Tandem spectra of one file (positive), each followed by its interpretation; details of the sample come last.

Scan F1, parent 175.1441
Strong, above 25% of base peak: [158.1174 [C8H16NO2+ (NH3 lost)] 72.0814 [C4H10N+] 175.1455 [precursor]]
Weak, below 25%: [100.0758 [C5H10NO+ (C3H9NO lost)] 130.1226 [C7H16NO+ (CH3NO lost)] 88.0759 [C4H10NO+ (C4H9NO lost)] 147.1489 [C7H19N2O+ (CO lost)] 130.0940 70.0659 [C4H8N+] 122.8924]
-> Ion C8H19N2O2+, likely [M+H]+ of C8H18N2O2; structure open. Elutes at 101 s.
Ranked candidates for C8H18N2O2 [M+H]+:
  CCC(O)C(=O)NCCCCN (in silico) 0.16
  CC(O)CC(=O)NCCCCN (in silico) 0.06
  something else 0.78

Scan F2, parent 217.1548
Strong, above 25% of base peak: [114.0916 [C6H12NO+] 189.1598 [C9H21N2O2+ (CO lost)] 158.1177 [C8H16NO2+ (C2H5NO lost)] 199.1441 [C10H19N2O2+ (H2O lost)] 72.0814 [C4H10N+]]
Weak, below 25%: [130.1228 [C7H16NO+ (C3H5NO2 lost)] 217.1548 [precursor] 175.1443 [C8H19N2O2+ (C2H2O lost)] 72.0450 [C3H6NO+] 157.1336 [C8H17N2O+ (C2H4O2 lost)] 88.0762 [C4H10NO+] 84.0813 [C5H10N+] 86.0606 171.1493 76.0763 147.1494 112.1124 143.1181 100.0762 60.0451]
-> The ion is C10H21N2O3+. Likely class: Carboxylic acids and derivatives. Elutes at 97 s.

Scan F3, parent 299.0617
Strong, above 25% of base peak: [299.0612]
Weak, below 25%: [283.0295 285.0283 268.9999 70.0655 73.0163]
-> No annotation. Elutes at 105 s.

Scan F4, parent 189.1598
Strong, above 25% of base peak: [189.1598 [precursor] 114.0916 [C6H12NO+ (C3H9NO lost)]]
Weak, below 25%: [130.1227 [C7H16NO+ (C2H5NO lost)] 72.0814 [C4H10N+] 72.0450 [C3H6NO+] 76.0762 168.0557 84.0814 112.1126]
-> The ion is C9H21N2O2+. Likely class: Carboximidic acids and derivatives. Elutes at 98 s.

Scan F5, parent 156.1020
Strong, above 25% of base peak: [86.0970 [C5H12N+ (C3H2O2 lost)] 128.1072 [C7H14NO+ (CO lost)] 72.0814 [C4H10N+ (C4H4O2 lost)]]
Weak, below 25%: [139.0755 [C8H11O2+ (NH3 lost)] 57.0342 [C3H5O+ (C5H9NO lost)] 156.1013 [precursor] 138.0914 [C8H12NO+ (H2O lost)] 93.0704 95.0860 113.0966 132.9787 67.0549 111.0810 69.0706 96.0447]
-> The ion is C8H14NO2+. Elutes at 104 s.

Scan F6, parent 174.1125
Strong, above 25% of base peak: [129.0912 [C7H13O2+ (CH3NO lost)] 87.0810 [C5H11O+ (C3H5NO2 lost)] 139.0754 [C8H11O2+ (H2O + NH3 lost)]]
Weak, below 25%: [114.0916 [C6H12NO+ (C2H4O2 lost)] 85.0653 [C5H9O+ (C3H7NO2 lost)] 57.0342 [C3H5O+] 132.0808 156.1020]
-> The ion is C8H16NO3+. Elutes at 108 s.

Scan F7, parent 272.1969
Strong, above 25% of base peak: [113.1077 [C6H13N2+] 155.1180 [C8H15N2O+] 226.1438 [C12H20NO3+ (CH6N2 lost)] 84.0814 [C5H10N+] 272.1970 [precursor] 72.0814 [C4H10N+] 84.0450 [C4H6NO+] 118.0865 [C5H12NO2+]]
Weak, below 25%: [109.0652 [C7H9O+] 58.0658 [C3H8N+] 96.0813 [C6H10N+] 126.0915 [C7H12NO+] 201.1236 [C9H17N2O3+ (C4H9N lost)] 255.1701 [C13H23N2O3+ (NH3 lost)] 83.0862 [C6H11+] 114.0914 [C6H12NO+] 86.0969 [C5H12N+] 116.0709 [C5H10NO2+] 243.1712 [C12H23N2O3+ (CH3N lost)] 70.0293 [C3H4NO+] 81.0706 [C6H9+] 180.1383 [C11H18NO+ (C2H8N2O2 lost)] 130.0864 [C6H12NO2+] 187.1077 142.0861 137.1076 143.1177 173.1281 141.1021 138.0919 160.0967]
-> Ion C13H26N3O3+, likely [M+H]+ of C13H25N3O3; structure open. Elutes at 97 s.

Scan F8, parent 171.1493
Strong, above 25% of base peak: [129.1024 [C6H13N2O+ (C3H6 lost)] 89.0714 [C3H9N2O+ (C6H10 lost)] 171.1493 [precursor] 72.0450 [C3H6NO+ (C6H13N lost)] 84.0813 [C5H10N+ (C4H9NO lost)]]
Weak, below 25%: [83.0861 [C6H11+ (C3H8N2O lost)] 153.1024 55.0549 [C4H7+] 112.0762]
-> Ion C9H19N2O+, likely [M+H]+ of C9H18N2O; structure open. Elutes at 108 s.

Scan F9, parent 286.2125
Strong, above 25% of base peak: [169.1335 [C9H17N2O+] 126.0915 [C7H12NO+] 127.1230 [C7H15N2+] 84.0813 [C5H10N+] 72.0814 [C4H10N+] 109.0651 [C7H9O+] 110.0968 [C7H12N+]]
Weak, below 25%: [286.2120 [precursor] 269.9781 226.1436 [C12H20NO3+ (C2H8N2 lost)] 83.0861 [C6H11+] 98.0603 [C5H8NO+] 116.0710 [C5H10NO2+] 271.9778 74.0971 [C4H12N+] 118.0866 [C5H12NO2+] 153.1027 [C8H13N2O+] 136.0761 [C8H10NO+] 268.2018 [C14H26N3O2+ (H2O lost)] 70.0295 [C3H4NO+] 70.0658 [C4H8N+] 152.1071 [C9H14NO+] 180.1386 [C11H18NO+] 269.1856 81.0703 [C6H9+] 270.9765 243.1710 [C12H23N2O3+ (C2H5N lost)] 86.0968 [C5H12N+] 211.8891 56.0503]
-> The ion is C14H28N3O3+. Elutes at 100 s.

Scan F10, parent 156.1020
Strong, above 25% of base peak: [86.0970 [C5H12N+ (C3H2O2 lost)] 128.1071 [C7H14NO+ (CO lost)]]
Weak, below 25%: [139.0755 [C8H11O2+ (NH3 lost)] 72.0814 [C4H10N+ (C4H4O2 lost)] 138.0914 [C8H12NO+ (H2O lost)] 156.1019 [precursor] 121.0889 93.0705 [C7H9+ (CH5NO2 lost)] 57.0342 120.0810 113.0965 95.0861 79.0547]
-> The ion is C8H14NO2+. Elutes at 109 s.

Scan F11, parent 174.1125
Strong, above 25% of base peak: [129.0912 [C7H13O2+ (CH3NO lost)] 87.0810 [C5H11O+ (C3H5NO2 lost)] 139.0755 [C8H11O2+ (H2O + NH3 lost)]]
Weak, below 25%: [114.0917 [C6H12NO+ (C2H4O2 lost)] 57.0342 [C3H5O+] 132.0808 85.0653 [C5H9O+ (C3H7NO2 lost)] 57.0706 [C4H9+] 89.9642 118.0654 117.9589 159.1041 135.9692 156.1020 145.0884]
-> The ion is C8H16NO3+. Elutes at 103 s.

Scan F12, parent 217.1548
Strong, above 25% of base peak: [114.0916 [C6H12NO+] 189.1597 [C9H21N2O2+ (CO lost)] 158.1176 [C8H16NO2+ (C2H5NO lost)] 199.1442 [C10H19N2O2+ (H2O lost)] 72.0814 [C4H10N+]]
Weak, below 25%: [130.1228 [C7H16NO+ (C3H5NO2 lost)] 217.1547 [precursor] 175.1443 [C8H19N2O2+ (C2H2O lost)] 72.0450 [C3H6NO+] 157.1340 [C8H17N2O+ (C2H4O2 lost)] 194.9427 84.0812 86.0605 171.1493 147.1490 88.0761 112.1122 212.9510 143.1179 70.0657 100.0762 76.0764]
-> Ion C10H21N2O3+, likely [M+H]+ of C10H20N2O3; structure open. Likely class: Carboxylic acids and derivatives. Elutes at 108 s.

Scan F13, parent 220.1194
Strong, above 25% of base peak: [136.0619 [C5H6N5+ (C5H8O lost)] 220.1188 [precursor]]
Weak, below 25%: [202.1087 [C10H12N5+ (H2O lost)] 185.0822 [C10H9N4+ (H2O + NH3 lost)] 196.9397 148.0621 90.0553 205.1578 164.0917]
-> The ion is C10H14N5O+. Likely class: Imidazopyrimidines. Elutes at 106 s.

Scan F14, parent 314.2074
Strong, above 25% of base peak: [127.1231 [C7H15N2+] 155.1179 [C8H15N2O+] 169.1335 [C9H17N2O+] 286.2123 [C14H28N3O3+ (CO lost)] 314.2072 [precursor] 72.0814 [C4H10N+] 84.0814 [C5H10N+] 126.0915 [C7H12NO+]]
Weak, below 25%: [114.0916 [C6H12NO+] 110.0967 [C7H12N+] 226.1438 [C12H20NO3+ (C3H8N2O lost)] 137.1073 [C8H13N2+] 118.0866 [C5H12NO2+] 109.0652 [C7H9O+] 197.1291 [C10H17N2O2+] 253.1412 296.1969 [C15H26N3O3+ (H2O lost)] 83.0862 [C6H11+] 268.2026 [C14H26N3O2+ (CH2O2 lost)] 243.1713 [C12H23N2O3+ (C3H5NO lost)] 152.1073 [C9H14NO+] 217.2274 160.0971 [C7H14NO3+] 116.0710 [C5H10NO2+] 142.0862 [C7H12NO2+] 187.9643 217.2530 86.0971 [C5H12N+] 98.0605 [C5H8NO+] 180.1389 70.0660 269.1866 70.0293 138.1155 215.1400 138.0914]
-> The ion is C15H28N3O4+. Likely class: Carboxylic acids and derivatives. Elutes at 107 s.

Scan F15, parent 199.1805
Strong, above 25% of base peak: [74.0970 [C4H12N+] 100.0761 [C5H10NO+ (C6H13N lost)]]
Weak, below 25%: [199.1805 [precursor] 114.0916 [C6H12NO+ (C5H11N lost)] 72.0449 [C3H6NO+] 194.9435 83.0860 [C6H11+] 86.0971 [C5H12N+] 72.0813 84.0811 193.9471 86.0606 140.1067 55.0549 69.0704 58.0660 157.1331]
-> Ion C11H23N2O+, likely [M+H]+ of C11H22N2O; structure open. Likely class: Organic carbonic acids and derivatives. Elutes at 108 s.
Ranked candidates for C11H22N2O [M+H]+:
  3-cyclohexyl-1,1-diethylurea, CCN(CC)C(=O)NC1CCCCC1 0.20
  something else 0.80

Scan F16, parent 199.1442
Strong, above 25% of base peak: [74.0970 [C4H12N+] 114.0916 [C6H12NO+ (C4H7NO lost)] 100.0760 [C5H10NO+ (C5H9NO lost)] 199.1447 [precursor]]
Weak, below 25%: [72.0451 [C3H6NO+] 194.9434 72.0813 [C4H10N+] 83.0861 [C6H11+] 84.0813 [C5H10N+] 86.0970 [C5H12N+] 86.0605 [C4H8NO+] 69.0707 55.0548 140.1065 157.1339 193.9471 143.1180]
-> The ion is C10H19N2O2+. Elutes at 107 s.

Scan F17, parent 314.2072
Strong, above 25% of base peak: [127.1231 [C7H15N2+] 155.1179 [C8H15N2O+] 169.1336 [C9H17N2O+] 286.2126 [C14H28N3O3+ (CO lost)] 72.0814 [C4H10N+] 114.0917 [C6H12NO+] 84.0813 [C5H10N+] 314.2076 [precursor]]
Weak, below 25%: [126.0915 [C7H12NO+] 118.0866 [C5H12NO2+] 110.0966 [C7H12N+] 226.1438 [C12H20NO3+ (C3H8N2O lost)] 137.1076 [C8H13N2+] 109.0650 [C7H9O+] 86.0970 [C5H12N+] 197.1284 [C10H17N2O2+] 217.2190 142.0862 [C7H12NO2+] 268.2021 [C14H26N3O2+ (CH2O2 lost)] 152.1067 [C9H14NO+] 160.0964 [C7H14NO3+] 83.0860 [C6H11+] 243.1702 [C12H23N2O3+ (C3H5NO lost)] 253.1421 70.0658 [C4H8N+] 116.0708 [C5H10NO2+] 98.0605 269.1863 70.0292 296.1957 128.1072 84.0449 81.0707 217.1939 182.0487]
-> The ion is C15H28N3O4+. Likely class: Carboxylic acids and derivatives. Elutes at 101 s.

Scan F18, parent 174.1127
Strong, above 25% of base peak: [129.0912 [C7H13O2+ (CH3NO lost)] 139.0754 [C8H11O2+ (H2O + NH3 lost)]]
Weak, below 25%: [57.0342 [C3H5O+] 87.0810 [C5H11O+ (C3H5NO2 lost)] 132.0807 114.0915 [C6H12NO+ (C2H4O2 lost)] 57.0706 [C4H9+] 89.9643 85.0652 [C5H9O+ (C3H7NO2 lost)] 117.9590 156.0811 135.9689 159.1042 118.0653 156.1021 90.9483 158.0961 72.9379 144.0807 145.0883 107.9748]
-> The ion is C8H16NO3+. Elutes at 114 s.

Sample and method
Organism: Nostoc punctiforme PCC 73102
Acquired on: Q Exactive HF
Study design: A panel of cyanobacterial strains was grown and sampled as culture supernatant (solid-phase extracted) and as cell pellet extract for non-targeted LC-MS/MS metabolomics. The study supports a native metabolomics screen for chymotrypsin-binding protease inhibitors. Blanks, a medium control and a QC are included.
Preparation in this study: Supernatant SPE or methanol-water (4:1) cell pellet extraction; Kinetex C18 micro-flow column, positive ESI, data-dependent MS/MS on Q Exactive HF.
Extract: solid-phase extraction of supernatant
Material: culture supernatant (SPE)
Method: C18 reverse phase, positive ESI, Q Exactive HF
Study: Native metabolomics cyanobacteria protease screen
Keywords: Native metabolomics, Cyanobacteria, Protease, Inhibitor
Accession: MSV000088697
